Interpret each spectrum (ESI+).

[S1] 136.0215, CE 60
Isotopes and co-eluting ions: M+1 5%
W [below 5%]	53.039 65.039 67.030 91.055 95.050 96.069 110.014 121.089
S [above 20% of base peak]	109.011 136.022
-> Ion formula C7H6NS+; adduct and structure open. Class: Benzothiazoles. Eluted at 11.6 min.
Peak formulas, by exact mass: 136.022 C7H6NS+ precursor | 109.011 C6H5S+ | 65.039 C5H5+

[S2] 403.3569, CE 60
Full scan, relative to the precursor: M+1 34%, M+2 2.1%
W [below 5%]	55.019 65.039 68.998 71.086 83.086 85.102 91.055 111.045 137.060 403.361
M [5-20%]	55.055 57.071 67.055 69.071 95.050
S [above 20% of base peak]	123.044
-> Ion formula C27H47O2+; adduct and structure open. Eluted at 11.7 min.
Peak formulas, by exact mass: 403.361 C27H47O2+ precursor | 123.044 C7H7O2+ | 95.050 C6H7O+ | 69.071 C5H9+ | 67.055 C5H7+ | 57.071 C4H9+ | 55.055 C4H7+
Structure candidates for C27H46O2 [M+H]+, most likely first: 2-henicos-1-enylbenzene-1,3-diol, CCCCCCCCCCCCCCCCCCCC=Cc1c(O)cccc1O, p=0.14 | CCCCCCCCCCCCCCCCCCCCCC1=CC(=O)C=CC1=O (in silico), p=0.05 | something else, p=0.81

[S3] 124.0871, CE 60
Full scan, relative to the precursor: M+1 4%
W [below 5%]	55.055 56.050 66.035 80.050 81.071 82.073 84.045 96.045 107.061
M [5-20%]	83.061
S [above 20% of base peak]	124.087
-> Ion formula C6H10N3+; adduct and structure open. Eluted at 11.3 min.
Peak formulas, by exact mass: 124.087 C6H10N3+ precursor | 107.061 C6H7N2+ | 83.061 C4H7N2+ | 80.050 C5H6N+ | 66.035 C4H4N+ | 55.055 C4H7+

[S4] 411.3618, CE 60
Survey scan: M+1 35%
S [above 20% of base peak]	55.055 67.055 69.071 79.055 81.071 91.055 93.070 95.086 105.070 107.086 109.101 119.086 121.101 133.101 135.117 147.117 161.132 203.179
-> Ion formula C29H47O+; adduct and structure open. Eluted at 11.1 min.
Peak formulas, by exact mass: 161.132 C12H17+ | 147.117 C11H15+ | 135.117 C10H15+ | 133.101 C10H13+ | 121.101 C9H13+ | 119.086 C9H11+ | 109.101 C8H13+ | 107.086 C8H11+ | 105.070 C8H9+ | 95.086 C7H11+ | 93.070 C7H9+ | 91.055 C7H7+ | 81.071 C6H9+ | 79.055 C6H7+ | 69.071 C5H9+ | 67.055 C5H7+ | 55.055 C4H7+

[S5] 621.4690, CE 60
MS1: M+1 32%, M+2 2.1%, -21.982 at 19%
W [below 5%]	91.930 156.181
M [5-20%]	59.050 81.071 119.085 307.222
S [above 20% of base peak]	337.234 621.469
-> No confident match or formula. Eluted at 11.1 min.

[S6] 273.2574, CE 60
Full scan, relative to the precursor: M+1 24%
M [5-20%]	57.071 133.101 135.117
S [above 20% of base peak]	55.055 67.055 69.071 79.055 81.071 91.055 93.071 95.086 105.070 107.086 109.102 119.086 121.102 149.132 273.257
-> Ion formula C20H33+; adduct and structure open. Eluted at 11.4 min.
Peak formulas, by exact mass: 273.257 C20H33+ precursor | 149.132 C11H17+ | 135.117 C10H15+ | 133.101 C10H13+ | 121.102 C9H13+ | 119.086 C9H11+ | 109.102 C8H13+ | 107.086 C8H11+ | 105.070 C8H9+ | 95.086 C7H11+ | 93.071 C7H9+ | 91.055 C7H7+ | 81.071 C6H9+ | 79.055 C6H7+ | 69.071 C5H9+ | 67.055 C5H7+ | 57.071 C4H9+ | 55.055 C4H7+

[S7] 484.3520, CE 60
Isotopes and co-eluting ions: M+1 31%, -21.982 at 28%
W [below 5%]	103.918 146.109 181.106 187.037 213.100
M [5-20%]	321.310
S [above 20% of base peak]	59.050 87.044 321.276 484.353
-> Unknown. Eluted at 11.2 min.

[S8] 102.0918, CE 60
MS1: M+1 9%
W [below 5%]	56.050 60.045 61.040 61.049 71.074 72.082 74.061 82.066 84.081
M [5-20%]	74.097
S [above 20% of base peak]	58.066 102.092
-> Ion formula C5H12NO+; adduct and structure open. Eluted at 10.8 min.
Peak formulas, by exact mass: 102.092 C5H12NO+ precursor | 74.097 C4H12N+ | 60.045 C2H6NO+ | 58.066 C3H8N+ | 56.050 C3H6N+

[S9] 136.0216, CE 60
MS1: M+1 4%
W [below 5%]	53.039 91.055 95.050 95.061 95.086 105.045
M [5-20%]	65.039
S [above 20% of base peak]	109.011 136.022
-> Ion formula C7H6NS+; adduct and structure open. Eluted at 11.0 min.
Peak formulas, by exact mass: 136.022 C7H6NS+ precursor | 109.011 C6H5S+ | 65.039 C5H5+

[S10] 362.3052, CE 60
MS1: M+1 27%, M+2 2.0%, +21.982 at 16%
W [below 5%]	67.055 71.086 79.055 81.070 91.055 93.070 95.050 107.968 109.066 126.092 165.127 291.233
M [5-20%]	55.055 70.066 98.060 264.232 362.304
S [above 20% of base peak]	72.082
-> Ion formula C23H40NO2+; adduct and structure open. Eluted at 11.7 min.
Peak formulas, by exact mass: 362.304 C23H40NO2+ precursor | 98.060 C5H8NO+ | 81.070 C6H9+ | 72.082 C4H10N+ | 70.066 C4H8N+ | 67.055 C5H7+ | 55.055 C4H7+

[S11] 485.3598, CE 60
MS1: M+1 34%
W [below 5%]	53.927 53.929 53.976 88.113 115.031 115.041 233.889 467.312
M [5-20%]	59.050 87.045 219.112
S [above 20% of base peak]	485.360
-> Unassigned. Eluted at 11.6 min.

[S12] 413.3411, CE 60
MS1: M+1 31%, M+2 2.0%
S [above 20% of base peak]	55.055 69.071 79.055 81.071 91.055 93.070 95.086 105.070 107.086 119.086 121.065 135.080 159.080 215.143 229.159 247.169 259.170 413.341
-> Ion formula C28H45O2+; adduct and structure open. Eluted at 11.3 min.
Peak formulas, by exact mass: 413.341 C28H45O2+ precursor | 259.170 C17H23O2+ | 215.143 C15H19O+ | 159.080 C11H11O+ | 135.080 C9H11O+ | 121.065 C8H9O+ | 119.086 C9H11+ | 107.086 C8H11+ | 105.070 C8H9+ | 95.086 C7H11+ | 93.070 C7H9+ | 91.055 C7H7+ | 81.071 C6H9+ | 79.055 C6H7+ | 69.071 C5H9+ | 55.055 C4H7+

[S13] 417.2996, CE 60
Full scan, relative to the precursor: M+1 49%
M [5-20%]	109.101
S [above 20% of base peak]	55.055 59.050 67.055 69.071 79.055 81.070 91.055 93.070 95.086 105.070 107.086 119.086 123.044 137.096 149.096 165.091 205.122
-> Ion formula C26H41O4+; adduct and structure open. Eluted at 10.6 min.
Peak formulas, by exact mass: 165.091 C10H13O2+ | 149.096 C10H13O+ | 137.096 C9H13O+ | 123.044 C7H7O2+ | 119.086 C9H11+ | 109.101 C8H13+ | 107.086 C8H11+ | 105.070 C8H9+ | 95.086 C7H11+ | 93.070 C7H9+ | 91.055 C7H7+ | 81.070 C6H9+ | 79.055 C6H7+ | 69.071 C5H9+ | 67.055 C5H7+ | 59.050 C3H7O+ | 55.055 C4H7+
Structure candidates for C26H40O4 [M+H]+, most likely first: CC(C)=CCCC(C)=CCOCCOCC1(C)CCc2c(C)c(O)c(C)c(C)c2O1, p=0.08 | CC(=CCCCCC(C)C(=O)O)CCCC1(C)CCc2c(C)c(O)c(C)c(C)c2O1, p=0.06 | something else, p=0.86

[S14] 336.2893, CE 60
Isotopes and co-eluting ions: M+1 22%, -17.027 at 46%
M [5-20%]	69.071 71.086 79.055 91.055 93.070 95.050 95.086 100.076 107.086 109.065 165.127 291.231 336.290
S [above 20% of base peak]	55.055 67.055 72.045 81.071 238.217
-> Ion formula C21H38NO2+; adduct and structure open. Eluted at 11.1 min.
Peak formulas, by exact mass: 336.290 C21H38NO2+ precursor | 238.217 C15H28NO+ | 165.127 C11H17O+ | 109.065 C7H9O+ | 107.086 C8H11+ | 100.076 C5H10NO+ | 95.086 C7H11+ | 95.050 C6H7O+ | 93.070 C7H9+ | 91.055 C7H7+ | 81.071 C6H9+ | 79.055 C6H7+ | 72.045 C3H6NO+ | 71.086 C5H11+ | 69.071 C5H9+ | 67.055 C5H7+ | 55.055 C4H7+

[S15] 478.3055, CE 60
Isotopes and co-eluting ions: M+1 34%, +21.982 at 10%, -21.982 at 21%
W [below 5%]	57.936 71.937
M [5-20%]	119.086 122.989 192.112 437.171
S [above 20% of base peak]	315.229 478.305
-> No annotation. Eluted at 10.9 min.

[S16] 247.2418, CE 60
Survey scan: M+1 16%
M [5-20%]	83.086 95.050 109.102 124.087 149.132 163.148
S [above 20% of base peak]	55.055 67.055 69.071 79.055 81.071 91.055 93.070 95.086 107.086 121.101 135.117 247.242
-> Ion formula C18H31+; adduct and structure open. Eluted at 11.2 min.
Peak formulas, by exact mass: 247.242 C18H31+ precursor | 163.148 C12H19+ | 149.132 C11H17+ | 135.117 C10H15+ | 121.101 C9H13+ | 109.102 C8H13+ | 107.086 C8H11+ | 95.086 C7H11+ | 93.070 C7H9+ | 91.055 C7H7+ | 83.086 C6H11+ | 81.071 C6H9+ | 79.055 C6H7+ | 69.071 C5H9+ | 67.055 C5H7+ | 55.055 C4H7+
Structure candidates, most likely first: octadeca-3,6,9,12-tetraene, CCC=CCC=CCC=CCC=CCCCCC as [M+H]+, p=0.19 | octadeca-7,9,12-trien-6-ol, CCCCCC=CCC=CC=CC(O)CCCCC as [M+H-H2O]+, p=0.07 | something else, p=0.74

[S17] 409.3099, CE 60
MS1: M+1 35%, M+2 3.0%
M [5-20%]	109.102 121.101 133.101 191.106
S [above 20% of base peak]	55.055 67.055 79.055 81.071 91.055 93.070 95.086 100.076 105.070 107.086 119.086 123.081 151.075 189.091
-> Ion formula C28H41O2+; adduct and structure open. Eluted at 10.7 min.
Peak formulas, by exact mass: 189.091 C12H13O2+ | 151.075 C9H11O2+ | 133.101 C10H13+ | 123.081 C8H11O+ | 121.101 C9H13+ | 119.086 C9H11+ | 109.102 C8H13+ | 107.086 C8H11+ | 105.070 C8H9+ | 95.086 C7H11+ | 93.070 C7H9+ | 91.055 C7H7+ | 81.071 C6H9+ | 79.055 C6H7+ | 67.055 C5H7+ | 55.055 C4H7+

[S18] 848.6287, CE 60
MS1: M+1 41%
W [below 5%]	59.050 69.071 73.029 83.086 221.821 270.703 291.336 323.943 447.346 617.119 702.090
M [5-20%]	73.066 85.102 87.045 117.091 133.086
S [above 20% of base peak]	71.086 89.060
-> Ion C42H90NO15+, likely [M+NH4]+ of C42H86O15; structure open. Eluted at 11.2 min.
Peak formulas, by exact mass: 133.086 C6H13O3+ | 117.091 C6H13O2+ | 89.060 C4H9O2+ | 87.045 C4H7O2+ | 85.102 C6H13+ | 73.066 C4H9O+ | 73.029 C3H5O2+ | 71.086 C5H11+ | 69.071 C5H9+
Structure candidates for C42H86O15 [M+NH4]+, most likely first: CCCCCCCCCCCCCCOCCOCCOCCOCCOCCOCCOCCOCCOCCOCCOCCOCCOCCOCCO, p=0.30 | something else, p=0.70

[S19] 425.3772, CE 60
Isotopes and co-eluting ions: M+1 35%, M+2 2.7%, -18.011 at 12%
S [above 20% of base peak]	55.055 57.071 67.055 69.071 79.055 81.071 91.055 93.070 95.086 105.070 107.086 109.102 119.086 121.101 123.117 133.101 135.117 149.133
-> Ion formula C30H49O+; adduct and structure open. Eluted at 11.2 min.
Peak formulas, by exact mass: 149.133 C11H17+ | 135.117 C10H15+ | 133.101 C10H13+ | 123.117 C9H15+ | 121.101 C9H13+ | 119.086 C9H11+ | 109.102 C8H13+ | 107.086 C8H11+ | 105.070 C8H9+ | 95.086 C7H11+ | 93.070 C7H9+ | 91.055 C7H7+ | 81.071 C6H9+ | 79.055 C6H7+ | 69.071 C5H9+ | 67.055 C5H7+ | 57.071 C4H9+ | 55.055 C4H7+

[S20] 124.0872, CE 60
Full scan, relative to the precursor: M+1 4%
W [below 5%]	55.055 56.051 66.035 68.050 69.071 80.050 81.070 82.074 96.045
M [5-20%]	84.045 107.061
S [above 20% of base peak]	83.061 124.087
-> Ion formula C6H10N3+; adduct and structure open. Eluted at 10.9 min.
Peak formulas, by exact mass: 124.087 C6H10N3+ precursor | 107.061 C6H7N2+ | 83.061 C4H7N2+ | 80.050 C5H6N+ | 69.071 C5H9+ | 66.035 C4H4N+ | 56.051 C3H6N+ | 55.055 C4H7+

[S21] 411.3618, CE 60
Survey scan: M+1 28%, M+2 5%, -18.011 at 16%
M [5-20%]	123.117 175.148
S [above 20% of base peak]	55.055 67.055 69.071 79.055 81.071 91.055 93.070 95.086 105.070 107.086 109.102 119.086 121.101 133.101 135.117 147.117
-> Ion formula C29H47O+; adduct and structure open. Eluted at 11.5 min.
Peak formulas, by exact mass: 175.148 C13H19+ | 147.117 C11H15+ | 135.117 C10H15+ | 133.101 C10H13+ | 123.117 C9H15+ | 121.101 C9H13+ | 119.086 C9H11+ | 109.102 C8H13+ | 107.086 C8H11+ | 105.070 C8H9+ | 95.086 C7H11+ | 93.070 C7H9+ | 91.055 C7H7+ | 81.071 C6H9+ | 79.055 C6H7+ | 69.071 C5H9+ | 67.055 C5H7+ | 55.055 C4H7+

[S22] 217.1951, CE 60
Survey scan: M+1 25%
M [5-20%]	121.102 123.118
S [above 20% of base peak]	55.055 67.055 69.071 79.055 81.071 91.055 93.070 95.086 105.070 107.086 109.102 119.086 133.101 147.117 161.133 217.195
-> Ion formula C16H25+; adduct and structure open. Eluted at 10.8 min.
Peak formulas, by exact mass: 217.195 C16H25+ precursor | 161.133 C12H17+ | 147.117 C11H15+ | 133.101 C10H13+ | 123.118 C9H15+ | 121.102 C9H13+ | 119.086 C9H11+ | 109.102 C8H13+ | 107.086 C8H11+ | 105.070 C8H9+ | 95.086 C7H11+ | 93.070 C7H9+ | 91.055 C7H7+ | 81.071 C6H9+ | 79.055 C6H7+ | 69.071 C5H9+ | 67.055 C5H7+ | 55.055 C4H7+

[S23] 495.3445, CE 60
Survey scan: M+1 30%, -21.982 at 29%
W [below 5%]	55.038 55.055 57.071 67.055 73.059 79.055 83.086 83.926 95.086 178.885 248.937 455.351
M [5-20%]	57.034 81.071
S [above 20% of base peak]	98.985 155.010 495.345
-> Unknown. Eluted at 10.8 min.

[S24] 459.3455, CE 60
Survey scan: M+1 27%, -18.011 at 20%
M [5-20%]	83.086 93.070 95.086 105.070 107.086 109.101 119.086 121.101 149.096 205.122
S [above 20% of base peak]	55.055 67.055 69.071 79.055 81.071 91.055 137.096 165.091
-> Ion formula C29H47O4+; adduct and structure open. Eluted at 11.0 min.
Peak formulas, by exact mass: 205.122 C13H17O2+ | 165.091 C10H13O2+ | 149.096 C10H13O+ | 137.096 C9H13O+ | 121.101 C9H13+ | 119.086 C9H11+ | 109.101 C8H13+ | 107.086 C8H11+ | 105.070 C8H9+ | 95.086 C7H11+ | 93.070 C7H9+ | 91.055 C7H7+ | 83.086 C6H11+ | 81.071 C6H9+ | 79.055 C6H7+ | 69.071 C5H9+ | 67.055 C5H7+ | 55.055 C4H7+

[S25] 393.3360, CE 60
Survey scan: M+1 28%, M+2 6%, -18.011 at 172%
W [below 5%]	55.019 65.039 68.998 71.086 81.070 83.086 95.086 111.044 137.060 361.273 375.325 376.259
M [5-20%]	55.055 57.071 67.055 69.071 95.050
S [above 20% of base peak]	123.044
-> Ion C25H45O3+, likely [M+H]+ of C25H44O3; structure open. Eluted at 10.6 min.
Peak formulas, by exact mass: 123.044 C7H7O2+ | 95.050 C6H7O+ | 69.071 C5H9+ | 67.055 C5H7+ | 57.071 C4H9+ | 55.055 C4H7+
Structure candidates for C25H44O3 [M+H]+, most likely first: 5-(2-hydroxynonadecyl)benzene-1,3-diol, CCCCCCCCCCCCCCCCCC(O)Cc1cc(O)cc(O)c1 (in silico), p=0.10 | something else, p=0.90

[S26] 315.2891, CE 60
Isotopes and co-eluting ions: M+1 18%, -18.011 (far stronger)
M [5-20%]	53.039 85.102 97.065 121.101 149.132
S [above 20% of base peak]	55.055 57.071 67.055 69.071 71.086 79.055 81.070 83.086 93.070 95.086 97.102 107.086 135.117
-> Ion C19H39O3+, likely [M+H]+ of C19H38O3; structure open. Eluted at 11.2 min.
Peak formulas, by exact mass: 149.132 C11H17+ | 135.117 C10H15+ | 121.101 C9H13+ | 107.086 C8H11+ | 97.102 C7H13+ | 97.065 C6H9O+ | 95.086 C7H11+ | 93.070 C7H9+ | 85.102 C6H13+ | 83.086 C6H11+ | 81.070 C6H9+ | 79.055 C6H7+ | 71.086 C5H11+ | 69.071 C5H9+ | 67.055 C5H7+ | 57.071 C4H9+ | 55.055 C4H7+ | 53.039 C4H5+
Structure candidates for C19H38O3 [M+H]+, most likely first: methyl (9R)-9-hydroxyoctadecanoate, CCCCCCCCCC(O)CCCCCCCC(=O)OC, p=0.05 | methyl 11-hydroxyoctadecanoate, CCCCCCCC(O)CCCCCCCCCC(=O)OC, p=0.04 | methyl 10-hydroxyoctadecanoate, CCCCCCCCC(O)CCCCCCCCC(=O)OC, p=0.04 | methyl 8-hydroxyoctadecanoate, CCCCCCCCCCC(O)CCCCCCC(=O)OC, p=0.04 | something else, p=0.83

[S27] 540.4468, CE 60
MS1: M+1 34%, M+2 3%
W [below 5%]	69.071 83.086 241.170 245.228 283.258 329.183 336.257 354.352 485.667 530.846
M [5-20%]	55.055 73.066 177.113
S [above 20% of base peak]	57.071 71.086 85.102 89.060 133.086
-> Ion C28H62NO8+, likely [M+NH4]+ of C28H58O8; structure open. Eluted at 11.5 min.
Peak formulas, by exact mass: 85.102 C6H13+ | 83.086 C6H11+ | 73.066 C4H9O+ | 71.086 C5H11+ | 69.071 C5H9+ | 57.071 C4H9+ | 55.055 C4H7+
Structure candidates for C28H58O8 [M+NH4]+, most likely first: CCCCCCCCCCCCCCOCCOCCOCCOCCOCCOCCOCCO, p=0.48 | something else, p=0.52

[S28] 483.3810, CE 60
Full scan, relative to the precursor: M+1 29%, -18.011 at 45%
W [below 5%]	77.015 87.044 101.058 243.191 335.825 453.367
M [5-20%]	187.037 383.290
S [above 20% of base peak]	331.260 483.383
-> Unassigned. Eluted at 11.2 min.

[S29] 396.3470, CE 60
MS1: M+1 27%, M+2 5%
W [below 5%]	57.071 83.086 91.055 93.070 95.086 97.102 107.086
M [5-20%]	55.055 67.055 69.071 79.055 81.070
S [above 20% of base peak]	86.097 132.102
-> Ion C24H46NO3+, likely [M+H]+ of C24H45NO3; structure open. Eluted at 11.6 min.
Peak formulas, by exact mass: 132.102 C6H14NO2+ | 95.086 C7H11+ | 86.097 C5H12N+ | 81.070 C6H9+ | 79.055 C6H7+ | 69.071 C5H9+ | 67.055 C5H7+ | 55.055 C4H7+

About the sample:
Organism: Rattus norvegicus
Acquired on: Thermo Q Exactive Orbitrap
Preparation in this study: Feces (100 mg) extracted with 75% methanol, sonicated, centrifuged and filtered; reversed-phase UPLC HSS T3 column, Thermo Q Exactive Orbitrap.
Material: feces
Health: CCl4-induced liver fibrosis
Time: 2 weeks
Dose: 0.315 g/kg body weight
Treatment: Rhododendron molle extract
Study: Bashaga Mongolian medicine anti-liver based on ' intestinal flora-tryptophan metabolism-liver axis ' Study on the mechanism of fiber action
